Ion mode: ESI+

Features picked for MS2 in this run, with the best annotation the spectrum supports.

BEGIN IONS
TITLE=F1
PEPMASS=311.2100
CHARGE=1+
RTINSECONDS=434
203.154 999 C13H19N2+
311.212 344 precursor
202.146 138 C13H18N2+•
111.092 102 C6H11N2+
95.085 90 C7H11+
107.085 79 C8H11+
121.101 69 C9H13+
119.085 64 C9H11+
109.065 60 C7H9O+
133.101 59 C10H13+
275.165 59
145.101 57 C11H13+
93.070 56 C7H9+
151.111 56 C10H15O+
123.080 55 C8H11O+
293.174 55
135.080 54 C9H11O+
173.132 53 C13H17+
293.144 53
105.070 51 C8H9+
125.096 50 C8H13O+
85.065 49 C5H9O+
END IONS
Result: Ion formula C20H27N2O+; adduct and structure open. Estimated probability 0.94.

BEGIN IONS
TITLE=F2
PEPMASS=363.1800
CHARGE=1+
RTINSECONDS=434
363.178 999 precursor
345.169 392 C20H25O5+
327.159 189 C20H23O4+
299.163 178 C19H23O3+
303.158 155 C18H23O4+
133.101 152 C10H13+
345.206 139
157.101 133 C12H13+
317.173 128 C19H25O4+
171.116 126 C13H15+
107.085 118 C8H11+
119.085 115 C9H11+
281.153 112 C19H21O2+
271.169 109 C18H23O2+
109.065 107 C7H9O+
257.154 104 C17H21O2+
109.101 103 C8H13+
123.080 103 C8H11O+
87.044 103 C4H7O2+
81.070 102 C6H9+
145.101 100 C11H13+
95.085 99 C7H11+
END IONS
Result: Ion formula C20H27O6+; adduct and structure open. Estimated probability 1.00.

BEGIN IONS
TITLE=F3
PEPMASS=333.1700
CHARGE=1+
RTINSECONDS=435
333.167 999 precursor
315.158 354 C19H23O4+
315.195 235
287.163 227 C18H23O3+
297.148 179 C19H21O3+
107.085 170 C8H11+
297.184 157
269.153 152 C18H21O2+
145.101 148 C11H13+
159.117 142 C12H15+
171.117 137 C13H15+
121.101 131 C9H13+
157.101 130 C12H13+
109.101 129 C8H13+
95.085 125 C7H11+
119.085 122 C9H11+
273.149 122 C17H21O3+
149.096 120 C10H13O+
81.070 119 C6H9+
133.101 117 C10H13+
185.133 111 C14H17+
161.096 111 C11H13O+
END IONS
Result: Ion formula C19H25O5+; adduct and structure open. Estimated probability 1.00.

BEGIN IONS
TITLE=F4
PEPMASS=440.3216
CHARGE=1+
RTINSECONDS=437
115.075 999 C6H11O2+
117.091 218 C6H13O2+
97.065 216 C6H9O+
405.189 152
359.184 97
175.133 85 C9H19O3+
341.174 81
387.173 71
387.222 67
107.086 65 C8H11+
423.204 65
173.117 59 C9H17O3+
369.206 58
377.195 58
95.085 55 C7H11+
95.049 50 C6H7O+
161.096 47 C11H13O+
135.080 45 C9H11O+
177.091 45 C11H13O2+
119.085 43 C9H11+
299.163 43
81.070 43 C6H9+
END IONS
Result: C21H46NO8+; most likely C21H42O8 as [M+NH4]+. No structure assigned. Class: Organooxygen compounds. Estimated probability 0.93.

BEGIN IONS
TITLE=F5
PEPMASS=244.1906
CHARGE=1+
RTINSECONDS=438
226.180 999 C13H24NO2+
180.174 306 C12H22N+
163.148 153 C12H19+
81.070 78 C6H9+
83.085 71 C6H11+
95.085 68 C7H11+
208.169 68 C13H22NO+
107.085 65 C8H11+
181.158 63 C12H21O+
121.101 55 C9H13+
198.185 54 C12H24NO+
97.101 51 C7H13+
173.132 46 C13H17+
93.070 32
124.112 26
111.080 26
97.065 21
END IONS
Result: C13H26NO3+; most likely C13H25NO3 as [M+H]+. No structure assigned. Class: Fatty Acyls. Estimated probability 0.99.
Ranked candidates for C13H25NO3 [M+H]+: 13-amino-13-oxotridecanoic acid, NC(=O)CCCCCCCCCCCC(=O)O (in silico) (21%) | something else (79%)

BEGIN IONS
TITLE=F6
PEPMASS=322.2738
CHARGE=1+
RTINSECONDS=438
322.273 999 precursor
254.211 618 C15H28NO2+
118.086 385 C5H12NO2+
184.133 379 C10H18NO2+
252.195 340 C15H26NO2+
130.086 268 C6H12NO2+
186.149 265 C10H20NO2+
305.174 203
101.060 160 C5H9O2+
198.149 142 C11H20NO2+
287.163 114
112.076 98 C6H10NO+
84.081 97 C5H10N+
166.159 82 C11H20N+
116.070 77 C5H10NO2+
259.169 58
305.137 56
100.075 45 C5H10NO+
287.128 43
269.153 42
245.153 35
98.060 31 C5H8NO+
END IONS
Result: Ion formula C20H36NO2+; adduct and structure open. Estimated probability 0.91.

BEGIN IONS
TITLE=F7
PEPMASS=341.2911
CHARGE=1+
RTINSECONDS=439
341.291 999 precursor
267.242 269 C16H31N2O+
152.143 243 C10H18N+
268.226 218 C16H30NO2+
170.154 145 C10H20NO+
212.175 120 C11H22N3O+
226.191 106 C12H24N3O+
250.216 75 C16H28NO+
293.222 62
324.264 58 C18H34N3O2+
153.127 51 C10H17O+
310.248 50 C17H32N3O2+
195.149 26 C11H19N2O+
112.112 22 C7H14N+
116.107 19 C6H14NO+
140.143 18 C9H18N+
110.096 16 C7H12N+
208.181 16 C12H22N3+
124.112 16 C8H14N+
96.081 15 C6H10N+
107.085 14 C8H11+
194.165 13 C11H20N3+
END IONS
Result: C18H37N4O2+; most likely C18H36N4O2 as [M+H]+. No structure assigned. Estimated probability 0.79.

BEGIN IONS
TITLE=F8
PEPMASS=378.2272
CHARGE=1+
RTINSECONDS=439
378.229 999 precursor
294.169 478 C16H24NO4+
169.086 465 C9H13O3+
85.065 417 C5H9O+
276.159 291 C16H22NO3+
361.165 198
343.154 148
343.192 115
315.159 111 C19H23O4+
361.203 71
297.148 59 C19H21O3+
232.168 58 C15H22NO+
107.085 57 C8H11+
151.075 56 C9H11O2+
250.181 49 C15H24NO2+
325.181 49
360.216 49 C21H30NO4+
325.144 48
95.085 47 C7H11+
269.154 45 C18H21O2+
123.080 39 C8H11O+
162.091 39 C10H12NO+
END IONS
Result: Ion formula C21H32NO5+; adduct and structure open. Estimated probability 0.99.

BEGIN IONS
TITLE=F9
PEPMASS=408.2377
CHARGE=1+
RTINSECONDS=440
347.221 999 C21H31O4+
273.184 566 C18H25O2+
211.148 365 C16H19+
373.163 300
373.202 288 C22H29O5+
391.218 270
391.167 246
345.206 215 C21H29O4+
131.085 214 C10H11+
255.174 214 C18H23O+
355.191 200
345.168 175 C20H25O5+
327.190 167
355.151 166
327.158 151 C20H23O4+
107.086 142 C8H11+
309.184 123 C21H25O2+
119.085 121 C9H11+
271.169 118 C18H23O2+
145.101 110 C11H13+
95.049 110 C6H7O+
133.101 107 C10H13+
END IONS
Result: C22H34NO6+; most likely C22H30O6 as [M+NH4]+. No structure assigned. Estimated probability 0.96.

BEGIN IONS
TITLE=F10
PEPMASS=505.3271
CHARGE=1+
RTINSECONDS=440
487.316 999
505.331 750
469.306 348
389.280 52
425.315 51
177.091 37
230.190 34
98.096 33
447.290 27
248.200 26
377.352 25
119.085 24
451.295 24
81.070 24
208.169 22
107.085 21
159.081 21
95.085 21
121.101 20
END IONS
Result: Unassigned.

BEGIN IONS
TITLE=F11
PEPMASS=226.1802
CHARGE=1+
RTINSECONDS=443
226.180 999 precursor
208.169 469 C13H22NO+
180.174 138 C12H22N+
110.096 39 C7H12N+
138.091 34 C8H12NO+
198.185 23 C12H24NO+
83.086 21 C6H11+
162.007 15
95.085 14
165.127 13
84.960 11
137.132 10
107.085 10
END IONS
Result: C13H24NO2+; most likely C13H23NO2 as [M+H]+. No structure assigned. Estimated probability 0.87.

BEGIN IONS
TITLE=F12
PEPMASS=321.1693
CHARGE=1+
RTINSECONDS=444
321.168 999 precursor
303.158 375 C18H23O4+
275.163 232 C17H23O3+
285.148 210 C18H21O3+
257.153 197 C17H21O2+
261.148 195 C16H21O3+
159.117 161 C12H15+
107.085 158 C8H11+
173.132 148 C13H17+
119.086 145 C9H11+
303.195 141
109.065 134 C7H9O+
285.184 126
243.137 118 C16H19O2+
147.117 118 C11H15+
175.112 115 C12H15O+
95.085 114 C7H11+
157.101 114 C12H13+
121.101 112 C9H13+
173.096 108 C12H13O+
161.096 105 C11H13O+
123.080 104 C8H11O+
END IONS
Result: C18H25O5+; most likely C18H24O5 as [M+H]+. No structure assigned. Estimated probability 0.90.

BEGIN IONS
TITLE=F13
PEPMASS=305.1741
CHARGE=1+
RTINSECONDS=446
305.174 999 precursor
287.164 485 C18H23O3+
259.169 247 C17H23O2+
269.153 196 C18H21O2+
245.153 187 C16H21O2+
145.101 151 C11H13+
159.117 147 C12H15+
109.065 146 C7H9O+
173.096 138 C12H13O+
227.142 136 C16H19O+
133.101 130 C10H13+
247.132 126 C15H19O3+
157.101 126 C12H13+
151.075 122 C9H11O2+
119.085 121 C9H11+
107.085 120 C8H11+
241.159 119 C17H21O+
171.117 119 C13H15+
187.112 118 C13H15O+
203.107 116 C13H15O2+
95.086 109 C7H11+
173.132 109
END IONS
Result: Level 3: related to the [M+H]+ ion of parthenolide, C=C1C(=O)OC2C1CCC(C)=CCCC1(C)OC21, with +C3H4O (+56.0262 Da). Likely C18H24O4, observed as [M+H]+. The link is tentative.

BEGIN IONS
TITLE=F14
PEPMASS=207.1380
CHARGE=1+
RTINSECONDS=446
207.138 999 precursor
149.096 555 C10H13O+
147.117 505 C11H15+
189.127 426 C13H17O+
161.132 325 C12H17+
119.085 319 C9H11+
107.085 289 C8H11+
105.070 283 C8H9+
189.091 263
165.127 249 C11H17O+
133.101 245 C10H13+
161.096 232 C11H13O+
123.117 221 C9H15+
109.065 214 C7H9O+
121.101 206 C9H13+
151.075 181 C9H11O2+
85.028 178 C4H5O2+
123.080 177 C8H11O+
147.080 173 C10H11O+
131.086 153 C10H11+
109.101 140 C8H13+
93.070 135 C7H9+
END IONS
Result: Ion formula C13H19O2+; adduct and structure open. Estimated probability 1.00.

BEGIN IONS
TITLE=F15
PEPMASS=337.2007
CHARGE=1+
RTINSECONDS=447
337.199 999 precursor
301.179 507 C19H25O3+
319.190 485 C19H27O4+
319.153 424
235.132 422 C14H19O3+
109.101 392 C8H13+
95.085 363 C7H11+
109.065 325 C7H9O+
145.101 324 C11H13+
107.086 309 C8H11+
123.080 305 C8H11O+
119.085 298 C9H11+
121.101 296 C9H13+
93.070 285 C7H9+
151.075 276 C9H11O2+
159.117 267 C12H15+
273.183 259
273.150 254
83.086 242 C6H11+
133.101 242 C10H13+
189.127 240 C13H17O+
105.070 225 C8H9+
END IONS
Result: Ion formula C19H29O5+; adduct and structure open. Estimated probability 1.00.

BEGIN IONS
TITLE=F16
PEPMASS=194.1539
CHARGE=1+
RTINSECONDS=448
194.154 999 precursor
112.076 401 C6H10NO+
135.044 98
98.060 82 C5H8NO+
84.081 73 C5H10N+
124.076 37 C7H10NO+
110.060 32 C6H8NO+
96.080 20 C6H10N+
152.106 16
95.085 15
138.091 15
100.076 11
97.101 10
END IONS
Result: Ion formula C12H20NO+; adduct and structure open. Estimated probability 1.00.

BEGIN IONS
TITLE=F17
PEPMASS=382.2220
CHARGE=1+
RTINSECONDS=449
347.185 999 C20H27O5+
329.174 603 C20H25O4+
365.196 598 C20H29O6+
301.179 489 C19H25O3+
319.190 283 C19H27O4+
283.168 230 C19H23O2+
347.148 216
311.163 210 C20H23O3+
287.164 198 C18H23O3+
365.158 194
305.174 188 C18H25O4+
273.184 160 C18H25O2+
115.075 158 C6H11O2+
107.085 151 C8H11+
171.117 151 C13H15+
333.169 148 C19H25O5+
119.086 148 C9H11+
187.111 146 C13H15O+
159.117 140 C12H15+
259.168 135 C17H23O2+
341.137 128
170.153 127 C10H20NO+
END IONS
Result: C20H32NO6+; most likely C20H28O6 as [M+NH4]+. No structure assigned. Estimated probability 0.98.

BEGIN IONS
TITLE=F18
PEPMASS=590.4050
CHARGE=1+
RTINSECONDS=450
572.394 999 C34H54NO6+
590.405 517 precursor
114.055 283 C5H8NO2+
554.384 85 C34H52NO5+
93.070 73 C7H9+
132.065 62 C5H10NO3+
107.085 56 C8H11+
95.085 55 C7H11+
131.086 51 C10H11+
119.085 51 C9H11+
105.070 51 C8H9+
96.044 50 C5H6NO+
121.101 50 C9H13+
145.101 50 C11H13+
81.070 43 C6H9+
147.117 40
133.101 38
504.332 38
157.101 35
95.049 33
109.101 31
79.054 30
END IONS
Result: Ion formula C34H56NO7+; adduct and structure open. Estimated probability 1.00.

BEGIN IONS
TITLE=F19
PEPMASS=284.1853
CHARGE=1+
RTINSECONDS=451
155.106 999 C9H15O2+
113.096 296 C7H13O+
249.148 210 C15H21O3+
267.158 186 C15H23O4+
97.065 135 C6H9O+
95.085 94 C7H11+
221.153 78 C14H21O2+
231.138 68 C15H19O2+
203.143 51 C14H19O+
207.138 45 C13H19O2+
189.127 41 C13H17O+
119.086 35
121.101 32
161.133 31
133.101 30
137.096 29
191.107 27
93.070 27
107.085 24
109.101 22
147.117 21
95.049 20
END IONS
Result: C15H26NO4+; most likely C15H22O4 as [M+NH4]+. No structure assigned. Estimated probability 0.95.

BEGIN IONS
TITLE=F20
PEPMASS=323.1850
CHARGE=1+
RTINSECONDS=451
305.174 999 C18H25O4+
323.184 935 precursor
287.163 659 C18H23O3+
151.075 530 C9H11O2+
109.065 479 C7H9O+
259.169 459 C17H23O2+
155.107 448 C9H15O2+
95.085 430 C7H11+
107.085 420 C8H11+
121.101 401 C9H13+
109.101 395 C8H13+
179.143 393 C12H19O+
205.122 377 C13H17O2+
245.153 374 C16H21O2+
306.177 374
111.080 328 C7H11O+
123.080 306 C8H11O+
153.091 303 C9H13O2+
85.065 302 C5H9O+
119.085 298 C9H11+
145.101 296 C11H13+
133.101 284 C10H13+
END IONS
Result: C18H27O5+; most likely C18H26O5 as [M+H]+. No structure assigned. Estimated probability 0.83.
Ranked candidates for C18H26O5 [M+H]+: CC(C=CC1(O)C2(C)COC1(C)CC(=O)C2)=CC(C)(C)C(=O)O (8%) | C=C1COC2OC3OC4(C)CCC5C(C)CCC(C12C)C35OO4 (3%) | something else (89%)
